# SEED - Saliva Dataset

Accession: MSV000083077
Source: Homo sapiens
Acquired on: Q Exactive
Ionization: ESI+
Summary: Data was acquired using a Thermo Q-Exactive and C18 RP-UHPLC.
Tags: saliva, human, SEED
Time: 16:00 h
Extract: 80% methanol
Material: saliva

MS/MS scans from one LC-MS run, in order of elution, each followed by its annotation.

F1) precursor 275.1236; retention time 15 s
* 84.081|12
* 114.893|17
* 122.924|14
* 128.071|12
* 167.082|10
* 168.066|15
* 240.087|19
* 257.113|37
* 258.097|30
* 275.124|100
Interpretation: The ion is C11H19N2O6+. Estimated probability 0.98.
Ranked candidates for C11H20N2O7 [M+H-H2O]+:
agropine, NC(=O)CCC1NCC(C(O)C(O)C(O)CO)OC1=O (0.14)
something else (0.86)
Peak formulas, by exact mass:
84.081 C5H10N+
128.071 C6H10NO2+
167.082 C8H11N2O2+
168.066 C8H10NO3+
240.087 C11H14NO5+ (loss of H2O + NH3)
257.113 C11H17N2O5+ (loss of H2O)
258.097 C11H16NO6+ (loss of NH3)
275.124 C11H19N2O6+ (precursor)

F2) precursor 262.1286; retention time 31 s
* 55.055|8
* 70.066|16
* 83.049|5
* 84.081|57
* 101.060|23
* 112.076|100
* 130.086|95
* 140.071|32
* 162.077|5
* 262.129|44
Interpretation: Ion C11H20NO6+, likely [M+H]+ of C11H19NO6; structure open. Estimated probability 0.97.
Peak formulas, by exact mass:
55.055 C4H7+
70.066 C4H8N+
83.049 C5H7O+
84.081 C5H10N+
101.060 C5H9O2+
112.076 C6H10NO+
130.086 C6H12NO2+
140.071 C7H10NO2+
162.077 C6H12NO4+
262.129 C11H20NO6+ (precursor)

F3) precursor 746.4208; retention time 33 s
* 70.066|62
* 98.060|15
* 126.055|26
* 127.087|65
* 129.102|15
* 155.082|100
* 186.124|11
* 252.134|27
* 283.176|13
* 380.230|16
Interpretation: Ion C35H56N9O9+, likely [M+H]+ of C35H55N9O9; structure open. Likely class: Polypeptides. Estimated probability 0.98.
Ranked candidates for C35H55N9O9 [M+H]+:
NCCCCC(NC(=O)CNC(=O)C1CCCN1C(=O)C1CCCN1C(=O)C1CCCN1C(=O)C1CCCN1C(=O)CN)C(=O)N1CCCC1C(=O)O (in silico) (0.15)
something else (0.85)
Peak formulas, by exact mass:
70.066 C4H8N+
98.060 C5H8NO+
126.055 C6H8NO2+
127.087 C6H11N2O+
129.102 C6H13N2O+
155.082 C7H11N2O2+
186.124 C8H16N3O2+
252.134 C12H18N3O3+

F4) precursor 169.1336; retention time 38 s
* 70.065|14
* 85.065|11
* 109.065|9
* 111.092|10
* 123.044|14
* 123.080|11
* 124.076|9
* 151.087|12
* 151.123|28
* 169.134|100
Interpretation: The ion is C9H17N2O+. Estimated probability 0.99.
Peak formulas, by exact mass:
70.065 C4H8N+ (loss of C5H9NO)
85.065 C5H9O+ (loss of C4H8N2)
109.065 C7H9O+ (loss of C2H8N2)
111.092 C6H11N2+ (loss of C3H6O)
123.080 C8H11O+ (loss of CH6N2)
124.076 C7H10NO+ (loss of C2H7N)
151.123 C9H15N2+ (loss of H2O)
169.134 C9H17N2O+ (precursor)

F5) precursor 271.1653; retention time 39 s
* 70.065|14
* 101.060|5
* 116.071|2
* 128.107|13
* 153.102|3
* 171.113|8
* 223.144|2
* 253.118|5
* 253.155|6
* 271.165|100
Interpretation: Ion C13H23N2O4+, likely [M+H]+ of C13H22N2O4; structure open. Estimated probability 0.84.
Peak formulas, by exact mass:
70.065 C4H8N+
101.060 C5H9O2+
116.071 C5H10NO2+
128.107 C7H14NO+
153.102 C8H13N2O+
171.113 C8H15N2O2+
223.144 C12H19N2O2+ (loss of CH4O2)
253.155 C13H21N2O3+ (loss of H2O)
271.165 C13H23N2O4+ (precursor)
